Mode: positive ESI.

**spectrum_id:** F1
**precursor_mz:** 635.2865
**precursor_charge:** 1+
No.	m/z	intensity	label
1	419.225	4
2	431.187	4
3	432.189	4	C34H24+•
4	445.202	6
5	446.207	7	C26H28N3O4+
6	447.216	8
7	459.181	4
8	459.221	4	C32H29NO2+•
9	460.187	4	C26H26N3O5+
10	474.205	10
11	475.213	10
12	519.235	6	C29H33N3O6+•
13	547.268	12
14	575.265	34	C35H35N4O4+ (loss of C2H4O2)
15	576.271	15
16	577.275	4
17	607.290	7	C36H39N4O5+ (loss of CO)
18	635.288	100	precursor
Result: C37H39N4O6+; most likely C37H38N4O6 as [M+H]+. No structure assigned. Likely class: Tetrapyrroles and derivatives. RT 619 s.

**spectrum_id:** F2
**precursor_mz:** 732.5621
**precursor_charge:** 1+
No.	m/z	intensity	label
1	121.101	7	C9H13+
2	245.229	9
3	250.249	5
4	262.252	33	C18H32N+
5	263.240	6
6	280.263	27	C18H34NO+
7	281.270	5
8	298.273	9	C18H36NO2+
9	304.265	10	C20H34NO+
10	306.277	5	C20H36NO+
11	534.483	13
12	535.492	8
13	552.498	32	C34H66NO4+
14	553.496	13	C38H65O2+
15	554.510	4
16	570.510	100	C34H68NO5+
17	571.511	59	C38H67O3+
18	609.463	5
Result: C40H78NO10+; most likely C40H77NO10 as [M+H]+. No structure assigned. Likely class: Sphingolipids. RT 658 s.

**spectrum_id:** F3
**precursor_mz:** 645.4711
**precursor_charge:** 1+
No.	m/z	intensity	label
1	121.099	1
2	133.099	1
3	247.129	1
4	275.193	1
5	313.277	2
6	315.193	1	C18H28NaO3+
7	333.205	11
8	334.208	3
9	335.250	1
10	389.230	6	C21H34NaO5+
11	390.236	2	C21H35NaO5+•
12	517.385	3	C30H54NaO5+
13	518.394	2
14	519.397	1
15	559.405	1
16	643.292	1
17	643.480	1
18	645.471	100	precursor
Result: The ion is C37H66NaO7+. RT 706 s.
Structure candidates for C37H66O7 [M+Na]+, most likely first: Bullatacin, CCCCCCCCCCC(O)C1CCC(C2CCC(C(O)CCCCCCCCCCC(O)CC3=CC(C)OC3=O)O2)O1 (0.13); not listed (0.87)

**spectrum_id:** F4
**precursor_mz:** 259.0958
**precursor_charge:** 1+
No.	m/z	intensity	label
1	141.071	2	C11H9+
2	173.060	3	C11H9O2+ (loss of C4H6O2)
3	189.052	7
4	201.053	5	C12H9O3+ (loss of C3H6O)
5	203.034	3	C11H7O4+ (loss of C4H8)
6	205.049	8	C11H9O4+ (loss of C4H6)
7	215.067	3
8	216.074	3
9	217.049	7	C12H9O4+ (loss of C3H6)
10	227.070	14	C14H11O3+ (loss of CH4O)
11	228.080	3
12	229.049	41	C13H9O4+ (loss of C2H6)
13	229.080	2
14	230.055	3
15	241.083	2
16	243.062	7
17	244.074	4
18	259.095	100	precursor
Result: C15H15O4+; most likely C15H14O4 as [M+H]+. No structure assigned. Likely class: Coumarins and derivatives. RT 651 s.
Structure candidates for C15H14O4 [M+H]+, most likely first: Xanthoxyletin, COc1c2c(cc3oc(=O)ccc13)OC(C)(C)C=C2 (0.24); 5-Methoxyseselin, COc1cc2c(c3oc(=O)ccc13)C=CC(C)(C)O2 (0.07); not listed (0.69)

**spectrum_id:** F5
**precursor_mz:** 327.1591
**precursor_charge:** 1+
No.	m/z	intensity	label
1	183.078	4
2	203.035	7
3	211.077	6
4	213.054	8	C13H9O3+
5	217.047	7
6	239.070	21	C15H11O3+ (loss of C5H12O)
7	240.078	9	C15H12O3+•
8	241.049	17	C14H9O4+ (loss of C6H14)
9	241.087	5	C15H13O3+ (loss of C5H10O)
10	253.089	6
11	255.066	10	C15H11O4+ (loss of C5H12)
12	259.095	6	C15H15O4+ (loss of C5H8)
13	271.097	16	C16H15O4+ (loss of C4H8)
14	272.101	5
15	281.119	5
16	285.113	14	C17H17O4+ (loss of C3H6)
17	297.110	17
18	327.159	100	precursor
Result: C20H23O4+; most likely C20H22O4 as [M+H]+. No structure assigned. RT 665 s.
Structure candidates for C20H22O4 [M+H]+, most likely first: Dentatin, C=CC(C)(C)c1c2c(c(OC)c3ccc(=O)oc13)C=CC(C)(C)O2 (0.29); C=CC(C)(C)c1c(OC)c2c(c3ccc(=O)oc13)OC(C)(C)C=C2 (0.17); not listed (0.54)

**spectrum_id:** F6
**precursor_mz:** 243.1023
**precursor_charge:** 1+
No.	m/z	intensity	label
1	131.049	50	C9H7O+
2	145.064	13	C10H9O+ (loss of C5H6O2)
3	159.044	11	C10H7O2+ (loss of C5H8O)
4	160.047	6
5	175.036	7
6	177.058	10
7	187.039	17	C11H7O3+ (loss of C4H8)
8	189.054	66	C11H9O3+ (loss of C4H6)
9	190.058	6
10	197.062	6
11	199.076	10	C13H11O2+ (loss of C2H4O)
12	201.057	20
13	201.089	7
14	203.048	6
15	203.070	6	C12H11O3+ (loss of C3H4)
16	213.055	8	C13H9O3+ (loss of C2H6)
17	214.062	7	C13H10O3+•
18	243.103	100	precursor
Result: The ion is C15H15O3+. Likely class: Coumarins and derivatives. RT 633 s.

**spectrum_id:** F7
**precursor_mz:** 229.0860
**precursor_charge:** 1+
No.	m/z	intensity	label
1	131.048	3
2	145.065	1	C10H9O+ (loss of C4H4O2)
3	147.044	3	C9H7O2+ (loss of C5H6O)
4	155.086	1	C12H11+ (loss of C2H2O3)
5	159.043	3
6	171.043	1	C11H7O2+ (loss of C3H6O)
7	175.040	15	C10H7O3+ (loss of C4H6)
8	176.042	2
9	183.082	1
10	185.060	2	C12H9O2+ (loss of C2H4O)
11	187.041	5
12	187.076	1	C12H11O2+ (loss of C2H2O)
13	201.054	2	C12H9O3+ (loss of C2H4)
14	211.074	2
15	213.054	10	C13H9O3+ (loss of CH4)
16	214.060	5
17	215.065	2
18	229.086	100	precursor
Result: C14H13O3+; most likely C14H12O3 as [M+H]+. No structure assigned. RT 653 s.
Structure candidates for C14H12O3 [M+H]+, most likely first: Seselin, CC1(C)C=Cc2c(ccc3ccc(=O)oc23)O1 (0.19); Xanthyletin, CC1(C)C=Cc2cc3ccc(=O)oc3cc2O1 (0.11); not listed (0.70)

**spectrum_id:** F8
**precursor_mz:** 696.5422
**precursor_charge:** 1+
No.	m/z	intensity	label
1	81.071	7	C6H9+
2	95.085	10	C7H11+
3	121.101	8	C9H13+
4	245.228	5	C18H29+
5	250.252	10	C17H32N+
6	262.253	100	C18H32N+
7	263.255	11
8	272.259	7	C16H34NO2+
9	280.262	7	C18H34NO+
10	516.481	26
11	517.492	9
12	518.491	8	C34H64NO2+
13	519.500	10
14	534.492	13
15	573.484	29	C37H65O4+
16	574.486	9
17	575.510	25
18	696.540	85	precursor
Result: The ion is C40H74NO8+. Likely class: Sphingolipids. RT 688 s.

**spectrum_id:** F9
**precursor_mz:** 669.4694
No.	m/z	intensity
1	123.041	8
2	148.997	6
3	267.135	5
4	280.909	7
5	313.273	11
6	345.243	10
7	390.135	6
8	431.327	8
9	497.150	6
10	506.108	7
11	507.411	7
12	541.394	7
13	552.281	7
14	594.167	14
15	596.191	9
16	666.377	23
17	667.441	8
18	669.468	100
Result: Not annotated. RT 626 s.

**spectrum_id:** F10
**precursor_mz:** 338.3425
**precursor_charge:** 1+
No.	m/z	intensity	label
1	81.069	4
2	83.086	8	C6H11+
3	85.101	2	C6H13+
4	95.084	5
5	97.101	8	C7H13+
6	111.081	2	C7H11O+
7	111.117	6	C8H15+
8	114.092	4	C6H12NO+
9	125.096	2	C8H13O+
10	128.107	3	C7H14NO+
11	135.117	3	C10H15+
12	149.132	2	C11H17+
13	163.147	2	C12H19+
14	226.217	2	C14H28NO+
15	303.305	8	C22H39+ (loss of H2O + NH3)
16	321.316	20	C22H41O+ (loss of NH3)
17	322.319	4
18	338.343	100	precursor
Result: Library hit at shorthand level: FA 22:1 amide | C22H43NO | [M+H]+. RT 673 s.

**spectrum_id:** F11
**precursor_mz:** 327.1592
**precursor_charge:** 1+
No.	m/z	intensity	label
1	137.057	7
2	183.079	9
3	185.057	6
4	211.074	5	C14H11O2+
5	213.053	18
6	217.048	6
7	225.090	6	C15H13O2+
8	227.071	8	C14H11O3+
9	229.048	7	C13H9O4+ (loss of C7H14)
10	239.070	38	C15H11O3+ (loss of C5H12O)
11	241.051	15
12	255.065	7	C15H11O4+ (loss of C5H12)
13	256.074	6	C15H12O4+•
14	259.097	12	C15H15O4+ (loss of C5H8)
15	271.096	24	C16H15O4+ (loss of C4H8)
16	285.114	33
17	297.113	30	C18H17O4+ (loss of C2H6)
18	327.159	100	precursor
Result: C20H23O4+; most likely C20H22O4 as [M+H]+. No structure assigned. RT 667 s.
Structure candidates for C20H22O4 [M+H]+, most likely first: Dentatin, C=CC(C)(C)c1c2c(c(OC)c3ccc(=O)oc13)C=CC(C)(C)O2 (0.29); C=CC(C)(C)c1c(OC)c2c(c3ccc(=O)oc13)OC(C)(C)C=C2 (0.17); not listed (0.54)

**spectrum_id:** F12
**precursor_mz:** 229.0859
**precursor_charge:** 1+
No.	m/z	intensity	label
1	128.059	1
2	129.070	2	C10H9+
3	131.050	3	C9H7O+ (loss of C5H6O2)
4	147.043	2	C9H7O2+ (loss of C5H6O)
5	155.084	2
6	159.044	6	C10H7O2+ (loss of C4H6O)
7	167.087	1
8	173.061	2	C11H9O2+ (loss of C3H4O)
9	175.038	16	C10H7O3+ (loss of C4H6)
10	185.059	3	C12H9O2+ (loss of C2H4O)
11	187.038	7
12	187.075	2	C12H11O2+ (loss of C2H2O)
13	201.092	2	C13H13O2+ (loss of CO)
14	211.073	2
15	212.078	1
16	213.055	8	C13H9O3+ (loss of CH4)
17	214.063	7	C13H10O3+•
18	229.086	100	precursor
Result: C14H13O3+; most likely C14H12O3 as [M+H]+. No structure assigned. RT 652 s.
Structure candidates for C14H12O3 [M+H]+, most likely first: Seselin, CC1(C)C=Cc2c(ccc3ccc(=O)oc23)O1 (0.19); Xanthyletin, CC1(C)C=Cc2cc3ccc(=O)oc3cc2O1 (0.11); not listed (0.70)

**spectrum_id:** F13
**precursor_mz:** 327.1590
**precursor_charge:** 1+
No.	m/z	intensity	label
1	183.080	7	C13H11O+
2	203.035	8
3	211.076	8	C14H11O2+
4	213.053	9
5	217.049	8	C12H9O4+
6	229.053	7
7	239.071	34	C15H11O3+ (loss of C5H12O)
8	241.052	11
9	253.084	10
10	255.063	12
11	259.097	10	C15H15O4+ (loss of C5H8)
12	263.900	7
13	271.098	37	C16H15O4+ (loss of C4H8)
14	272.104	9
15	285.113	31	C17H17O4+ (loss of C3H6)
16	297.114	35	C18H17O4+ (loss of C2H6)
17	298.112	8
18	327.161	100	precursor
Result: C20H23O4+; most likely C20H22O4 as [M+H]+. No structure assigned. RT 698 s.
Structure candidates for C20H22O4 [M+H]+, most likely first: Dentatin, C=CC(C)(C)c1c2c(c(OC)c3ccc(=O)oc13)C=CC(C)(C)O2 (0.29); C=CC(C)(C)c1c(OC)c2c(c3ccc(=O)oc13)OC(C)(C)C=C2 (0.17); not listed (0.54)

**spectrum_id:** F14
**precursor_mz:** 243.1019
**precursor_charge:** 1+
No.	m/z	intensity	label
1	103.053	6	C8H7+
2	115.053	8	C9H7+
3	129.067	12
4	131.049	37	C9H7O+
5	145.067	7
6	153.073	7
7	159.043	8	C10H7O2+ (loss of C5H8O)
8	173.059	10	C11H9O2+ (loss of C4H6O)
9	175.039	17	C10H7O3+ (loss of C5H8)
10	185.065	9
11	187.040	19
12	189.055	62	C11H9O3+ (loss of C4H6)
13	190.060	9
14	201.055	21	C12H9O3+ (loss of C3H6)
15	211.075	7	C14H11O2+ (loss of CH4O)
16	215.080	7
17	228.093	8
18	243.103	100	precursor
Result: The ion is C15H15O3+. RT 663 s.

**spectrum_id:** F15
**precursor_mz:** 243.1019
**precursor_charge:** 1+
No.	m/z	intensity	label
1	131.049	58	C9H7O+
2	159.045	25	C10H7O2+ (loss of C5H8O)
3	171.059	8
4	173.059	13
5	175.039	10	C10H7O3+ (loss of C5H8)
6	187.039	19	C11H7O3+ (loss of C4H8)
7	189.054	68	C11H9O3+ (loss of C4H6)
8	190.055	10
9	195.079	6
10	198.071	7
11	199.045	7
12	200.050	7
13	201.053	17
14	203.069	10	C12H11O3+ (loss of C3H4)
15	211.073	8
16	213.054	7	C13H9O3+ (loss of C2H6)
17	214.059	8
18	243.103	100	precursor
Result: The ion is C15H15O3+. Likely class: Coumarins and derivatives. RT 697 s.

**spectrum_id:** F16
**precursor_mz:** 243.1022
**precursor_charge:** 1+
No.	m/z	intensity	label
1	116.061	7	C9H8+•
2	128.062	7
3	131.050	41	C9H7O+
4	143.053	6
5	145.065	7	C10H9O+ (loss of C5H6O2)
6	159.044	9	C10H7O2+ (loss of C5H8O)
7	173.042	7
8	175.038	19	C10H7O3+ (loss of C5H8)
9	177.053	10
10	187.040	28
11	187.075	7	C12H11O2+ (loss of C3H4O)
12	189.055	72	C11H9O3+ (loss of C4H6)
13	190.059	17
14	201.057	13
15	203.072	6
16	213.054	5	C13H9O3+ (loss of C2H6)
17	215.066	11
18	243.101	100	precursor
Result: The ion is C15H15O3+. Likely class: Coumarins and derivatives. RT 631 s.

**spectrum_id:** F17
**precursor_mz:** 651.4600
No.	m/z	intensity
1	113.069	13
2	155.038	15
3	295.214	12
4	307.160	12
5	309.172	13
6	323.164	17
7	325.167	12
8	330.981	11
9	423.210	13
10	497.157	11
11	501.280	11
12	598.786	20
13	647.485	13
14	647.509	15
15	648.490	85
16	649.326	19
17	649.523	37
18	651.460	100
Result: Unknown. RT 725 s.

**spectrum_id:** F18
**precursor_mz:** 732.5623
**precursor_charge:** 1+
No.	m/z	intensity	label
1	245.223	6
2	250.256	4
3	262.254	18	C18H32N+
4	263.243	4
5	263.253	5
6	272.259	8	C16H34NO2+
7	280.264	21	C18H34NO+
8	281.267	4
9	298.274	14	C18H36NO2+
10	316.289	5
11	534.487	8	C34H64NO3+
12	535.485	3
13	552.499	36	C34H66NO4+
14	553.509	8
15	554.499	4
16	570.512	100	C34H68NO5+
17	571.512	34
18	572.513	12
Result: C40H78NO10+; most likely C40H77NO10 as [M+H]+. No structure assigned. Likely class: Sphingolipids. RT 660 s.

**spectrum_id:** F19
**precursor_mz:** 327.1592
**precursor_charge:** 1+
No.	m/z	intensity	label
1	155.085	12	C12H11+
2	183.081	10	C13H11O+
3	185.059	8	C12H9O2+
4	212.081	4
5	217.048	6	C12H9O4+
6	227.069	4	C14H11O3+
7	239.070	29	C15H11O3+ (loss of C5H12O)
8	241.047	11
9	255.064	10	C15H11O4+ (loss of C5H12)
10	259.101	5
11	271.095	21	C16H15O4+ (loss of C4H8)
12	272.105	4	C16H16O4+•
13	285.111	21	C17H17O4+ (loss of C3H6)
14	286.116	4
15	297.114	27
16	298.108	4
17	325.132	6
18	327.161	100	precursor
Result: C20H23O4+; most likely C20H22O4 as [M+H]+. No structure assigned. RT 634 s.
Structure candidates for C20H22O4 [M+H]+, most likely first: Dentatin, C=CC(C)(C)c1c2c(c(OC)c3ccc(=O)oc13)C=CC(C)(C)O2 (0.29); C=CC(C)(C)c1c(OC)c2c(c3ccc(=O)oc13)OC(C)(C)C=C2 (0.17); not listed (0.54)

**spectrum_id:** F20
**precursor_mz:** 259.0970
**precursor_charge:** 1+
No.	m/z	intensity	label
1	145.063	2
2	173.059	2	C11H9O2+ (loss of C4H6O2)
3	177.053	3
4	189.056	4	C11H9O3+ (loss of C4H6O)
5	199.073	2
6	201.055	6	C12H9O3+ (loss of C3H6O)
7	205.049	5	C11H9O4+ (loss of C4H6)
8	213.055	3	C13H9O3+ (loss of C2H6O)
9	217.049	3	C12H9O4+ (loss of C3H6)
10	217.088	2
11	218.052	2
12	227.069	8	C14H11O3+ (loss of CH4O)
13	228.077	2
14	229.050	32	C13H9O4+ (loss of C2H6)
15	230.050	4
16	243.062	4
17	244.075	5
18	259.097	100	precursor
Result: C15H15O4+; most likely C15H14O4 as [M+H]+. No structure assigned. RT 621 s.
Structure candidates for C15H14O4 [M+H]+, most likely first: Xanthoxyletin, COc1c2c(cc3oc(=O)ccc13)OC(C)(C)C=C2 (0.24); 5-Methoxyseselin, COc1cc2c(c3oc(=O)ccc13)C=CC(C)(C)O2 (0.07); not listed (0.69)

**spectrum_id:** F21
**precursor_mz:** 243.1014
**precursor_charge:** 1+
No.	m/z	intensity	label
1	131.050	28
2	132.052	13
3	147.043	10
4	155.060	6
5	159.040	6
6	160.047	6
7	171.040	11
8	173.061	20	C11H9O2+ (loss of C4H6O)
9	175.040	9	C10H7O3+ (loss of C5H8)
10	185.060	6	C12H9O2+ (loss of C3H6O)
11	187.042	19
12	189.054	64	C11H9O3+ (loss of C4H6)
13	201.055	38	C12H9O3+ (loss of C3H6)
14	203.068	7
15	213.091	6	C14H13O2+ (loss of CH2O)
16	215.071	17	C13H11O3+ (loss of C2H4)
17	215.106	7	C14H15O2+ (loss of CO)
18	243.103	100	precursor
Result: The ion is C15H15O3+. RT 664 s.

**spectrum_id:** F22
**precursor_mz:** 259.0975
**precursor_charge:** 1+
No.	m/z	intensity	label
1	161.064	2
2	173.057	3
3	173.078	1
4	177.054	5	C10H9O3+ (loss of C5H6O)
5	189.054	4	C11H9O3+ (loss of C4H6O)
6	201.056	7
7	203.037	2
8	205.048	5	C11H9O4+ (loss of C4H6)
9	213.056	3	C13H9O3+ (loss of C2H6O)
10	217.050	6	C12H9O4+ (loss of C3H6)
11	217.089	3
12	227.070	11	C14H11O3+ (loss of CH4O)
13	228.079	2
14	229.051	27	C13H9O4+ (loss of C2H6)
15	230.057	6	C13H10O4+•
16	243.067	8
17	244.076	4
18	259.098	100	precursor
Result: The ion is C15H15O4+. Likely class: Coumarins and derivatives. RT 686 s.

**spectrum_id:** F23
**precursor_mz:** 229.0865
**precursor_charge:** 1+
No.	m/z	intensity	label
1	131.050	2	C9H7O+ (loss of C5H6O2)
2	145.065	1	C10H9O+ (loss of C4H4O2)
3	155.085	2	C12H11+ (loss of C2H2O3)
4	159.044	2	C10H7O2+ (loss of C4H6O)
5	173.058	2
6	175.038	11	C10H7O3+ (loss of C4H6)
7	183.081	1	C13H11O+ (loss of CH2O2)
8	185.061	2
9	187.039	5	C11H7O3+ (loss of C3H6)
10	187.074	2	C12H11O2+ (loss of C2H2O)
11	189.054	1	C11H9O3+ (loss of C3H4)
12	199.040	1	C12H7O3+ (loss of C2H6)
13	201.056	2
14	211.077	2
15	213.055	8	C13H9O3+ (loss of CH4)
16	214.062	6	C13H10O3+•
17	215.064	1
18	229.087	100	precursor
Result: C14H13O3+; most likely C14H12O3 as [M+H]+. No structure assigned. RT 718 s.
Structure candidates for C14H12O3 [M+H]+, most likely first: Seselin, CC1(C)C=Cc2c(ccc3ccc(=O)oc23)O1 (0.19); Xanthyletin, CC1(C)C=Cc2cc3ccc(=O)oc3cc2O1 (0.11); not listed (0.70)

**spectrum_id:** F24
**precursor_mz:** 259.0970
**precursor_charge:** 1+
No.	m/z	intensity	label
1	174.030	3
2	189.058	5
3	201.054	11	C12H9O3+ (loss of C3H6O)
4	202.023	3
5	203.101	3
6	205.049	13	C11H9O4+ (loss of C4H6)
7	213.051	3
8	215.032	3
9	215.070	5	C13H11O3+ (loss of C2H4O)
10	217.050	7	C12H9O4+ (loss of C3H6)
11	217.087	3	C13H13O3+ (loss of C2H2O)
12	227.070	14	C14H11O3+ (loss of CH4O)
13	228.071	3
14	229.050	35	C13H9O4+ (loss of C2H6)
15	230.056	7
16	243.065	9	C14H11O4+ (loss of CH4)
17	244.072	7	C14H12O4+•
18	259.097	100	precursor
Result: C15H15O4+; most likely C15H14O4 as [M+H]+. No structure assigned. RT 685 s.
Structure candidates for C15H14O4 [M+H]+, most likely first: Xanthoxyletin, COc1c2c(cc3oc(=O)ccc13)OC(C)(C)C=C2 (0.24); 5-Methoxyseselin, COc1cc2c(c3oc(=O)ccc13)C=CC(C)(C)O2 (0.07); not listed (0.69)

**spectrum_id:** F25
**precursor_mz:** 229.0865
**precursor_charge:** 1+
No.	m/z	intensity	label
1	131.050	3	C9H7O+ (loss of C5H6O2)
2	147.043	2
3	158.071	2
4	159.046	5
5	160.048	2
6	173.062	2
7	175.039	17	C10H7O3+ (loss of C4H6)
8	176.043	2
9	183.081	2	C13H11O+ (loss of CH2O2)
10	185.060	4	C12H9O2+ (loss of C2H4O)
11	186.065	2
12	187.040	4
13	187.077	3
14	201.054	3	C12H9O3+ (loss of C2H4)
15	211.075	2	C14H11O2+ (loss of H2O)
16	213.054	11	C13H9O3+ (loss of CH4)
17	214.063	7	C13H10O3+•
18	229.087	100	precursor
Result: C14H13O3+; most likely C14H12O3 as [M+H]+. No structure assigned. RT 686 s.
Structure candidates for C14H12O3 [M+H]+, most likely first: Seselin, CC1(C)C=Cc2c(ccc3ccc(=O)oc23)O1 (0.19); Xanthyletin, CC1(C)C=Cc2cc3ccc(=O)oc3cc2O1 (0.11); not listed (0.70)

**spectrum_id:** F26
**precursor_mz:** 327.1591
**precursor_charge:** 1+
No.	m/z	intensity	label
1	171.082	4
2	197.094	4
3	211.072	4
4	213.055	4	C13H9O3+
5	225.094	5
6	227.070	4	C14H11O3+
7	239.069	35	C15H11O3+ (loss of C5H12O)
8	241.048	8
9	255.064	7	C15H11O4+ (loss of C5H12)
10	259.095	5	C15H15O4+ (loss of C5H8)
11	263.883	4
12	271.095	35	C16H15O4+ (loss of C4H8)
13	273.118	5
14	285.113	19	C17H17O4+ (loss of C3H6)
15	297.111	16	C18H17O4+ (loss of C2H6)
16	298.116	5
17	325.154	5
18	327.159	100
Result: C20H23O4+; most likely C20H22O4 as [M+H]+. No structure assigned. RT 666 s.
Structure candidates for C20H22O4 [M+H]+, most likely first: Dentatin, C=CC(C)(C)c1c2c(c(OC)c3ccc(=O)oc13)C=CC(C)(C)O2 (0.29); C=CC(C)(C)c1c(OC)c2c(c3ccc(=O)oc13)OC(C)(C)C=C2 (0.17); not listed (0.54)

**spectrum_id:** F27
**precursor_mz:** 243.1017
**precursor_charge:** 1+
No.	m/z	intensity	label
1	131.048	28	C9H7O+
2	132.052	9
3	147.046	6
4	156.091	6
5	159.044	13	C10H7O2+ (loss of C5H8O)
6	173.059	12
7	175.042	13
8	187.032	7
9	189.055	60	C11H9O3+ (loss of C4H6)
10	190.059	12
11	200.083	7	C13H12O2+•
12	201.054	29	C12H9O3+ (loss of C3H6)
13	202.042	6
14	203.073	9
15	211.077	13
16	213.051	8
17	227.074	9
18	243.103	100	precursor
Result: The ion is C15H15O3+. Likely class: Coumarins and derivatives. RT 730 s.
Structure candidates for C15H16O4 [M+H-H2O]+, most likely first: Micromarin F, COc1ccc2ccc(=O)oc2c1CC=C(C)CO (0.14); Auraptenol, C=C(C)C(O)Cc1c(OC)ccc2ccc(=O)oc12 (0.07); not listed (0.79)

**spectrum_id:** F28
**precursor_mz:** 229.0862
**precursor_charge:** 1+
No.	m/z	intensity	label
1	119.048	2	C8H7O+
2	129.068	2
3	131.049	2	C9H7O+ (loss of C5H6O2)
4	155.086	3	C12H11+ (loss of C2H2O3)
5	158.073	2	C11H10O+•
6	159.044	3	C10H7O2+ (loss of C4H6O)
7	159.077	2
8	175.039	12	C10H7O3+ (loss of C4H6)
9	185.061	2
10	187.038	6	C11H7O3+ (loss of C3H6)
11	187.075	3	C12H11O2+ (loss of C2H2O)
12	189.053	3
13	201.052	2
14	201.093	2
15	211.074	2	C14H11O2+ (loss of H2O)
16	213.054	10	C13H9O3+ (loss of CH4)
17	214.063	9	C13H10O3+•
18	229.086	100
Result: The ion is C14H13O3+. RT 620 s.

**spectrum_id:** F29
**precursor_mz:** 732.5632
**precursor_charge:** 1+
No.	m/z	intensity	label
1	95.084	4
2	262.254	27	C18H32N+
3	263.256	6
4	268.262	4
5	272.262	4
6	280.265	17	C18H34NO+
7	281.267	4
8	298.276	7
9	304.266	7
10	314.272	4
11	516.485	4
12	534.492	8
13	552.500	34	C34H66NO4+
14	553.499	15	C38H65O2+
15	570.512	100	C34H68NO5+
16	571.514	44
17	572.527	10	C34H70NO5+
18	611.473	4
Result: C40H78NO10+; most likely C40H77NO10 as [M+H]+. No structure assigned. Likely class: Sphingolipids. RT 662 s.

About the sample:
Organism or sample type: Citrus sinensis
Acquired on: maXis 4G
Preparation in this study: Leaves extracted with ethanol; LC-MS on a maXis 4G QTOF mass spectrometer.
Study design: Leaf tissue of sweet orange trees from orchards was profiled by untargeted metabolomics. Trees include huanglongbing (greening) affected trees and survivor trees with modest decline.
Extract: ethanol
Method: maXis 4G LC-MS
Material: leaf
Project: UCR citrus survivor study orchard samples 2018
